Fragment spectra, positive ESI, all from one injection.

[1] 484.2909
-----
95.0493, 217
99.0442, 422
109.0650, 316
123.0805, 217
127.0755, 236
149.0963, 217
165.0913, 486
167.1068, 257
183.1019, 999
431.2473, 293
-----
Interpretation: C25H42NO8+; most likely C25H38O8 as [M+NH4]+. No structure assigned. Elutes at 7.6 min.
Annotated peaks: 95.0493: C6H7O+; 99.0442: C5H7O2+; 109.0650: C7H9O+; 127.0755: C7H11O2+; 167.1068: C10H15O2+; 183.1019: C10H15O3+

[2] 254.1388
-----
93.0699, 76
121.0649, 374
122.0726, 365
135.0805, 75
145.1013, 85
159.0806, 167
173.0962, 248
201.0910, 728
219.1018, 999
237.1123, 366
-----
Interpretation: Best ion formula, uncertain: C13H20NO4+. Elutes at 5.7 min.
Annotated peaks: 93.0699: C7H9+; 121.0649: C8H9O+; 122.0726: C8H10O+•; 145.1013: C11H13+; 159.0806: C11H11O+; 173.0962: C12H13O+; 201.0910: C13H13O2+; 219.1018: C13H15O3+; 237.1123: C13H17O4+

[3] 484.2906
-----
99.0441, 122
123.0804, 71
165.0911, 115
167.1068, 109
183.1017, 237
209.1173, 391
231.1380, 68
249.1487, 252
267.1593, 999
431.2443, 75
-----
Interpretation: C25H42NO8+; most likely C25H38O8 as [M+NH4]+. No structure assigned. Elutes at 8.0 min.
Annotated peaks: 99.0441: C5H7O2+; 167.1068: C10H15O2+; 183.1017: C10H15O3+; 209.1173: C12H17O3+; 231.1380: C15H19O2+; 249.1487: C15H21O3+; 267.1593: C15H23O4+; 431.2443: C25H35O6+

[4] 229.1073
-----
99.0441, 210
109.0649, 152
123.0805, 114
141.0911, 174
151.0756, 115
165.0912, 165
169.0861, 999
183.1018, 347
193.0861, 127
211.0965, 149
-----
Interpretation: Composition C11H17O5+; not identified further. Elutes at 4.4 min.
Annotated peaks: 99.0441: C5H7O2+; 109.0649: C7H9O+; 141.0911: C8H13O2+; 151.0756: C9H11O2+; 169.0861: C9H13O3+; 183.1018: C10H15O3+; 193.0861: C11H13O3+; 211.0965: C11H15O4+

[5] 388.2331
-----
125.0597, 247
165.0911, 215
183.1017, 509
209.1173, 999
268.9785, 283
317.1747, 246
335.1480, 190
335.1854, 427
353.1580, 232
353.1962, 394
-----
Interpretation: C19H34NO7+; most likely C19H30O7 as [M+NH4]+. No structure assigned. Elutes at 5.2 min.
Annotated peaks: 183.1017: C10H15O3+; 209.1173: C12H17O3+; 317.1747: C19H25O4+; 335.1854: C19H27O5+; 353.1962: C19H29O6+

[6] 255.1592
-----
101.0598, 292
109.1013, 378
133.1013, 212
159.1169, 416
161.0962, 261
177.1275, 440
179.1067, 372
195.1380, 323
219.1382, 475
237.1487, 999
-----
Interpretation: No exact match. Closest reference: 7-methylidene-10-oxo-4-propan-2-ylundec-5-enoic acid, C=C(C=CC(CCC(=O)O)C(C)C)CCC(C)=O ([M+H]+ 253.1798), shifted by +1.9793 (+O -CH2). That gives C14H22O4 ([M+H]+). Treat the relationship as a lead only. Elutes at 6.4 min.
Annotated peaks: 101.0598: C5H9O2+; 109.1013: C8H13+; 159.1169: C12H15+; 161.0962: C11H13O+; 177.1275: C12H17O+; 179.1067: C11H15O2+; 195.1380: C12H19O2+; 219.1382: C14H19O2+; 237.1487: C14H21O3+

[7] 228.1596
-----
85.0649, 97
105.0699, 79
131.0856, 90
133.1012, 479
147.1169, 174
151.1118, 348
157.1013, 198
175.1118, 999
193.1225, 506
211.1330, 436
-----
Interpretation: Level 3: related to the [M+NH4]+ ion of Isolactarorufin, CC1(C)CC2C(C1)C(C)(O)C13CC1(COC3=O)C2O, with -C3H4O (-56.0262 Da). So [M+NH4]+ of C12H18O3. The scaffold is a hypothesis. Elutes at 6.2 min.
Annotated peaks: 105.0699: C8H9+; 131.0856: C10H11+; 147.1169: C11H15+; 157.1013: C12H13+; 175.1118: C12H15O+; 193.1225: C12H17O2+; 211.1330: C12H19O3+

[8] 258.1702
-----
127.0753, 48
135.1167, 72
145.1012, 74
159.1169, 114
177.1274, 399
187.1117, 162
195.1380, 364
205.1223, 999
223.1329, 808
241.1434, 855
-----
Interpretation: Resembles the [M+NH4]+ spectrum of Isolactarorufin (CC1(C)CC2C(C1)C(C)(O)C13CC1(COC3=O)C2O, m/z 284.1856); the precursor differs by -C2H2. Likely C13H20O4, observed as [M+NH4]+. Most simply C2H2 fewer, position undetermined. The scaffold is a hypothesis. Elutes at 6.1 min.
Annotated peaks: 135.1167: C10H15+; 145.1012: C11H13+; 159.1169: C12H15+; 177.1274: C12H17O+; 187.1117: C13H15O+; 195.1380: C12H19O2+; 205.1223: C13H17O2+; 223.1329: C13H19O3+; 241.1434: C13H21O4+

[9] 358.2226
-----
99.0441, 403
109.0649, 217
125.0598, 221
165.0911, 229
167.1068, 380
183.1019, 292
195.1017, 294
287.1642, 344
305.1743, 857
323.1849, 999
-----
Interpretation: Composition C18H32NO6+; not identified further. Elutes at 6.3 min.
Annotated peaks: 99.0441: C5H7O2+; 109.0649: C7H9O+; 167.1068: C10H15O2+; 183.1019: C10H15O3+; 195.1017: C11H15O3+; 287.1642: C18H23O3+; 305.1743: C18H25O4+; 323.1849: C18H27O5+

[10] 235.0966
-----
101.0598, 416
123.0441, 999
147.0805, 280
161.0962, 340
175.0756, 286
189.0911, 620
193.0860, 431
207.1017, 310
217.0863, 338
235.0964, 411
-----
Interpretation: Composition C13H15O4+; not identified further. Elutes at 5.3 min.
Annotated peaks: 101.0598: C5H9O2+; 123.0441: C7H7O2+; 147.0805: C10H11O+; 161.0962: C11H13O+; 175.0756: C11H11O2+; 189.0911: C12H13O2+; 193.0860: C11H13O3+; 207.1017: C12H15O3+; 217.0863: C13H13O3+; 235.0964: C13H15O4+ (precursor)

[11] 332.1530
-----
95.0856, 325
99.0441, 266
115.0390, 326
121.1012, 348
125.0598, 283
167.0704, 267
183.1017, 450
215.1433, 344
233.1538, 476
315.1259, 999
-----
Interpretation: Best ion formula, uncertain: C15H26NO5S+. Elutes at 5.9 min.
Annotated peaks: 95.0856: C7H11+; 99.0441: C5H7O2+; 115.0390: C5H7O3+; 167.0704: C9H11O3+; 183.1017: C10H15O3+; 233.1538: C15H21O2+; 315.1259: C15H23O5S+

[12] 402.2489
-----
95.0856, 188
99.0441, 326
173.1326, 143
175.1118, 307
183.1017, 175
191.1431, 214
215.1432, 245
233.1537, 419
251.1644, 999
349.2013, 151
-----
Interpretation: C20H36NO7+; most likely C20H32O7 as [M+NH4]+. No structure assigned. Elutes at 6.2 min.
Annotated peaks: 95.0856: C7H11+; 99.0441: C5H7O2+; 173.1326: C13H17+; 175.1118: C12H15O+; 183.1017: C10H15O3+; 191.1431: C13H19O+; 215.1432: C15H19O+; 251.1644: C15H23O3+; 349.2013: C20H29O5+

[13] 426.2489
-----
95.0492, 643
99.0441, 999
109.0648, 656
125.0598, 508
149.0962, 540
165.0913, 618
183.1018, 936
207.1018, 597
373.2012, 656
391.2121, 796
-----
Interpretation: Composition C22H36NO7+; not identified further. Elutes at 7.6 min.
Annotated peaks: 95.0492: C6H7O+; 99.0441: C5H7O2+; 109.0648: C7H9O+; 183.1018: C10H15O3+; 207.1018: C12H15O3+; 373.2012: C22H29O5+; 391.2121: C22H31O6+

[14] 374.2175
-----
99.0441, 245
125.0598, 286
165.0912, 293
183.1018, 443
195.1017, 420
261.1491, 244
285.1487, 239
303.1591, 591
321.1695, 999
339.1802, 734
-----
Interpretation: C18H32NO7+; most likely C18H28O7 as [M+NH4]+. No structure assigned. Elutes at 5.1 min.
Annotated peaks: 99.0441: C5H7O2+; 183.1018: C10H15O3+; 195.1017: C11H15O3+; 261.1491: C16H21O3+; 285.1487: C18H21O3+; 303.1591: C18H23O4+; 321.1695: C18H25O5+; 339.1802: C18H27O6+

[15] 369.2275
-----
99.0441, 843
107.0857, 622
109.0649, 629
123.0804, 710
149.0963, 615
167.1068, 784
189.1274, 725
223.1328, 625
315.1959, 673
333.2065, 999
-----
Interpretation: Composition C20H33O6+; not identified further. Elutes at 5.2 min.
Annotated peaks: 99.0441: C5H7O2+; 107.0857: C8H11+; 109.0649: C7H9O+; 167.1068: C10H15O2+; 189.1274: C13H17O+; 223.1328: C13H19O3+; 315.1959: C20H27O3+; 333.2065: C20H29O4+

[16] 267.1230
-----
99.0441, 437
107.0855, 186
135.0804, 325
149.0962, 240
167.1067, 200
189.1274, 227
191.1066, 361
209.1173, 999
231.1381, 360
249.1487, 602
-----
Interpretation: Composition C14H19O5+; not identified further. Possibly formed in the source. Elutes at 5.4 min.
Annotated peaks: 99.0441: C5H7O2+; 107.0855: C8H11+; 167.1067: C10H15O2+; 189.1274: C13H17O+; 191.1066: C12H15O2+; 209.1173: C12H17O3+

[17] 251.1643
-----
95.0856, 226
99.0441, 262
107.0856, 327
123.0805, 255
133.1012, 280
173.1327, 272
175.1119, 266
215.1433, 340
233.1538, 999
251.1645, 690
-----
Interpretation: Level 3: related to the [M+H]+ ion of 7-methylidene-10-oxo-4-propan-2-ylundec-5-enoic acid, C=C(C=CC(CCC(=O)O)C(C)C)CCC(C)=O, with -H2 (-2.0157 Da). So [M+H]+ of C15H22O3. The scaffold is a hypothesis. Elutes at 7.2 min.
Annotated peaks: 95.0856: C7H11+; 99.0441: C5H7O2+; 107.0856: C8H11+; 173.1327: C13H17+; 175.1119: C12H15O+; 215.1433: C15H19O+; 233.1538: C15H21O2+; 251.1645: C15H23O3+ (precursor)

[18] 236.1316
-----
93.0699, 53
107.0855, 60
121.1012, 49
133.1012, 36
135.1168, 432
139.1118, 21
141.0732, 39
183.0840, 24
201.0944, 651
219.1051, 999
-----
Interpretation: Composition C10H22NO3S+; not identified further. Elutes at 4.5 min.
Annotated peaks: 93.0699: C7H9+; 107.0855: C8H11+; 135.1168: C10H15+; 201.0944: C10H17O2S+; 219.1051: C10H19O3S+

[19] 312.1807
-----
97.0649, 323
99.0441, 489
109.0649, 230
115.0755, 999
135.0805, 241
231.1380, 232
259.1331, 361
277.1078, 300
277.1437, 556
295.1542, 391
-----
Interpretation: C16H26NO5+; most likely C16H22O5 as [M+NH4]+. No structure assigned. Elutes at 6.2 min.
Annotated peaks: 97.0649: C6H9O+; 99.0441: C5H7O2+; 109.0649: C7H9O+; 115.0755: C6H11O2+; 231.1380: C15H19O2+; 259.1331: C16H19O3+; 277.1437: C16H21O4+; 295.1542: C16H23O5+

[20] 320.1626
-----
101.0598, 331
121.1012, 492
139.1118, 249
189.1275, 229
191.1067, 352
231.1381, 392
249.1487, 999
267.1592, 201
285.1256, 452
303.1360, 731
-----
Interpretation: Composition C15H27ClNO4+; not identified further. Elutes at 7.8 min.
Annotated peaks: 101.0598: C5H9O2+; 139.1118: C9H15O+; 189.1275: C13H17O+; 191.1067: C12H15O2+; 285.1256: C15H22ClO3+; 303.1360: C15H24ClO4+

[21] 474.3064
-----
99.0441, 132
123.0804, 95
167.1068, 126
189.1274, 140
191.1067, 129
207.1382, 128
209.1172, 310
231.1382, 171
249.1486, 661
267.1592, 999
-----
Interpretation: C24H44NO8+; most likely C24H40O8 as [M+NH4]+. No structure assigned. Elutes at 8.0 min.
Annotated peaks: 99.0441: C5H7O2+; 167.1068: C10H15O2+; 189.1274: C13H17O+; 191.1067: C12H15O2+; 207.1382: C13H19O2+; 209.1172: C12H17O3+; 231.1382: C15H19O2+; 249.1486: C15H21O3+; 267.1592: C15H23O4+

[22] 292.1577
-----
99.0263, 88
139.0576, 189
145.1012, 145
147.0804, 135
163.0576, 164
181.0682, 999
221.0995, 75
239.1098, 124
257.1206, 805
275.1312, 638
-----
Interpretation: Composition C13H26NO4S+; not identified further. Elutes at 5.1 min.
Annotated peaks: 99.0263: C5H7S+; 139.0576: C8H11S+; 145.1012: C11H13+; 147.0804: C10H11O+; 163.0576: C10H11S+; 181.0682: C10H13OS+; 221.0995: C13H17OS+; 239.1098: C13H19O2S+; 257.1206: C13H21O3S+; 275.1312: C13H23O4S+

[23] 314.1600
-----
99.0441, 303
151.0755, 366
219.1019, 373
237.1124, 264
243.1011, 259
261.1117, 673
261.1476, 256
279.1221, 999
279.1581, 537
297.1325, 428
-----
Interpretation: C15H24NO6+; most likely C15H20O6 as [M+NH4]+. No structure assigned. Elutes at 5.7 min.
Annotated peaks: 99.0441: C5H7O2+; 151.0755: C9H11O2+; 219.1019: C13H15O3+; 237.1124: C13H17O4+; 243.1011: C15H15O3+; 261.1117: C15H17O4+; 279.1221: C15H19O5+; 297.1325: C15H21O6+

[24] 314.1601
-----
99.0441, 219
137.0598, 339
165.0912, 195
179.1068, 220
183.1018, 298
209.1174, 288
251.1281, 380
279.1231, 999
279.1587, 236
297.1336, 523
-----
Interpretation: C15H24NO6+; most likely C15H20O6 as [M+NH4]+. No structure assigned. Elutes at 6.8 min.
Annotated peaks: 99.0441: C5H7O2+; 137.0598: C8H9O2+; 179.1068: C11H15O2+; 183.1018: C10H15O3+; 209.1174: C12H17O3+; 251.1281: C14H19O4+; 279.1231: C15H19O5+; 297.1336: C15H21O6+

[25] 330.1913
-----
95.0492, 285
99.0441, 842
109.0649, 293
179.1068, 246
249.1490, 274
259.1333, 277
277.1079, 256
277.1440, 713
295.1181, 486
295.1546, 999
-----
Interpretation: C16H28NO6+; most likely C16H24O6 as [M+NH4]+. No structure assigned. Elutes at 5.0 min.
Annotated peaks: 95.0492: C6H7O+; 99.0441: C5H7O2+; 109.0649: C7H9O+; 179.1068: C11H15O2+; 249.1490: C15H21O3+; 259.1333: C16H19O3+; 277.1440: C16H21O4+; 295.1546: C16H23O5+

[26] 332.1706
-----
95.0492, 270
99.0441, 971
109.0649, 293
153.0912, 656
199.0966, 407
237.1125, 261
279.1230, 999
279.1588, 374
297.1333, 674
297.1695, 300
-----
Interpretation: C15H26NO7+; most likely C15H22O7 as [M+NH4]+. No structure assigned. Elutes at 4.6 min.
Annotated peaks: 95.0492: C6H7O+; 99.0441: C5H7O2+; 109.0649: C7H9O+; 199.0966: C10H15O4+; 237.1125: C13H17O4+; 279.1230: C15H19O5+; 297.1333: C15H21O6+

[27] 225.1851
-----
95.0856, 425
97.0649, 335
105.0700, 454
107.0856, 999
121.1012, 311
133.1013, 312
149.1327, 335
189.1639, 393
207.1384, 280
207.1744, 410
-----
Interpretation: Composition C14H25O2+; not identified further. Elutes at 7.5 min.
Annotated peaks: 95.0856: C7H11+; 97.0649: C6H9O+; 105.0700: C8H9+; 107.0856: C8H11+; 149.1327: C11H17+; 189.1639: C14H21+; 207.1744: C14H23O+

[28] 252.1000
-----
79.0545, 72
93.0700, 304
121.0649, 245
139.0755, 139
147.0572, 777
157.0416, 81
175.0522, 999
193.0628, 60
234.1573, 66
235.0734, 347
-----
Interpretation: C10H19ClNO4+; most likely C10H15ClO4 as [M+NH4]+. No structure assigned. Elutes at 6.5 min.
Annotated peaks: 79.0545: C6H7+; 93.0700: C7H9+; 121.0649: C8H9O+; 147.0572: C7H12ClO+; 157.0416: C8H10ClO+; 175.0522: C8H12ClO2+; 193.0628: C8H14ClO3+; 235.0734: C10H16ClO4+

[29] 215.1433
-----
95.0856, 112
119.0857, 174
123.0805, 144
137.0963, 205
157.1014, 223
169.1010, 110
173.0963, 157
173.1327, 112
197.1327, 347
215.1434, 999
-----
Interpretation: Composition C15H19O+; not identified further. Elutes at 7.1 min.
Annotated peaks: 95.0856: C7H11+; 119.0857: C9H11+; 137.0963: C9H13O+; 157.1014: C12H13+; 169.1010: C13H13+; 173.0963: C12H13O+; 173.1327: C13H17+; 197.1327: C15H17+; 215.1434: C15H19O+ (precursor)

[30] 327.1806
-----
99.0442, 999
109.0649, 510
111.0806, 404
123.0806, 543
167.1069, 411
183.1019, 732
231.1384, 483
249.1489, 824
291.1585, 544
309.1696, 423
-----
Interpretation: Composition C17H27O6+; not identified further. Elutes at 6.9 min.
Annotated peaks: 99.0442: C5H7O2+; 109.0649: C7H9O+; 111.0806: C7H11O+; 167.1069: C10H15O2+; 183.1019: C10H15O3+; 231.1384: C15H19O2+; 249.1489: C15H21O3+; 291.1585: C17H23O4+; 309.1696: C17H25O5+

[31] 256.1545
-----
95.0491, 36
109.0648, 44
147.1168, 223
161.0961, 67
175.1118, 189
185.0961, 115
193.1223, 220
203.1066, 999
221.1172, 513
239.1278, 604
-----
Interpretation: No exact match. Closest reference: Isolactarorufin, CC1(C)CC2C(C1)C(C)(O)C13CC1(COC3=O)C2O ([M+NH4]+ 284.1856), shifted by -28.0313 (-C2H4). That gives C13H18O4 ([M+NH4]+). The scaffold is a hypothesis. Elutes at 5.9 min.
Annotated peaks: 95.0491: C6H7O+; 109.0648: C7H9O+; 147.1168: C11H15+; 161.0961: C11H13O+; 175.1118: C12H15O+; 185.0961: C13H13O+; 193.1223: C12H17O2+; 203.1066: C13H15O2+; 221.1172: C13H17O3+; 239.1278: C13H19O4+

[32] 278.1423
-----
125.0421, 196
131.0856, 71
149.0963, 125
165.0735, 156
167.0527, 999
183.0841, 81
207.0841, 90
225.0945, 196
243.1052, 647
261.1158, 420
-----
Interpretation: Composition C12H24NO4S+; not identified further. Elutes at 4.4 min.
Annotated peaks: 125.0421: C7H9S+; 131.0856: C10H11+; 165.0735: C10H13S+; 167.0527: C9H11OS+; 183.0841: C10H15OS+; 207.0841: C12H15OS+; 225.0945: C12H17O2S+; 243.1052: C12H19O3S+; 261.1158: C12H21O4S+

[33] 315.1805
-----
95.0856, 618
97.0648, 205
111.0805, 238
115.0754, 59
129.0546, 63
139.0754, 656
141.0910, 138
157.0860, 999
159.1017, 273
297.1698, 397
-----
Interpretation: Composition C16H27O6+; not identified further. Elutes at 7.3 min.
Annotated peaks: 95.0856: C7H11+; 97.0648: C6H9O+; 111.0805: C7H11O+; 115.0754: C6H11O2+; 129.0546: C6H9O3+; 141.0910: C8H13O2+; 157.0860: C8H13O3+; 159.1017: C8H15O3+; 297.1698: C16H25O5+

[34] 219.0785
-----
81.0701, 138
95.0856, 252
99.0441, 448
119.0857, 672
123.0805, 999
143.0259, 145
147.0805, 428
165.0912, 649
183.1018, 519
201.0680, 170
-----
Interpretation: Composition C11H16KO2+; not identified further. This ion alone may not settle the call. Elutes at 5.9 min.
Annotated peaks: 81.0701: C6H9+; 95.0856: C7H11+; 99.0441: C5H7O2+; 119.0857: C9H11+; 143.0259: C8H8K+; 147.0805: C10H11O+; 201.0680: C11H14KO+

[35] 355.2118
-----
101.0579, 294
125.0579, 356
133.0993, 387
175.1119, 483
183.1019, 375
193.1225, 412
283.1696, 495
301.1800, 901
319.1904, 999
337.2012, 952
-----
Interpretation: Composition C19H31O6+; not identified further. Elutes at 6.7 min.
Annotated peaks: 175.1119: C12H15O+; 183.1019: C10H15O3+; 193.1225: C12H17O2+; 283.1696: C19H23O2+; 301.1800: C19H25O3+; 319.1904: C19H27O4+; 337.2012: C19H29O5+

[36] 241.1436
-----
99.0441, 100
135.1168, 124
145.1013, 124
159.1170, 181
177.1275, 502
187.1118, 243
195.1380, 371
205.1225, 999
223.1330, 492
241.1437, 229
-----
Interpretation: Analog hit: 5,8-Dihydroxy-3,5,8-trimethyl-4a,5,6,7,7a,8,9,9a-octahydroazuleno[6,5-b]furan-2(4H)-one | CC1=C2CC3C(CCC3(C)O)C(C)(O)CC2OC1=O | [M+H]+ | delta -26.0157 | -C2H2. Likely C13H20O4, observed as [M+H]+. The formula is firmer than the structure. Elutes at 6.1 min.
Annotated peaks: 99.0441: C5H7O2+; 135.1168: C10H15+; 145.1013: C11H13+; 159.1170: C12H15+; 177.1275: C12H17O+; 187.1118: C13H15O+; 205.1225: C13H17O2+; 223.1330: C13H19O3+; 241.1437: C13H21O4+ (precursor)

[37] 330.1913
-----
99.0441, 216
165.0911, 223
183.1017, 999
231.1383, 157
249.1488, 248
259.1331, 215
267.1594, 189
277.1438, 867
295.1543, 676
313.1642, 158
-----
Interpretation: C16H28NO6+; most likely C16H24O6 as [M+NH4]+. No structure assigned. Elutes at 5.7 min.
Annotated peaks: 99.0441: C5H7O2+; 183.1017: C10H15O3+; 231.1383: C15H19O2+; 249.1488: C15H21O3+; 259.1331: C16H19O3+; 267.1594: C15H23O4+; 277.1438: C16H21O4+; 295.1543: C16H23O5+; 313.1642: C16H25O6+

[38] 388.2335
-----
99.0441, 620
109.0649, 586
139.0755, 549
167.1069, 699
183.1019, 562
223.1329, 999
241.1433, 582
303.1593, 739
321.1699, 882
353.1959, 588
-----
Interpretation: Best ion formula, uncertain: C19H34NO7+. Elutes at 7.4 min.
Annotated peaks: 99.0441: C5H7O2+; 109.0649: C7H9O+; 167.1069: C10H15O2+; 183.1019: C10H15O3+; 223.1329: C13H19O3+; 241.1433: C13H21O4+; 303.1593: C18H23O4+; 321.1699: C18H25O5+; 353.1959: C19H29O6+

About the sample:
Source given for the study: environmental samples
Instrument: Q Exactive
Study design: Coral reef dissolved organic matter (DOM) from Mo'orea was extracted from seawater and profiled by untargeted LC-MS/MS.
Material: seawater DOM (PPL extract)
Method: Q Exactive LC-MS/MS, PPL extract
Setting: coral reef, Mo'orea
Study: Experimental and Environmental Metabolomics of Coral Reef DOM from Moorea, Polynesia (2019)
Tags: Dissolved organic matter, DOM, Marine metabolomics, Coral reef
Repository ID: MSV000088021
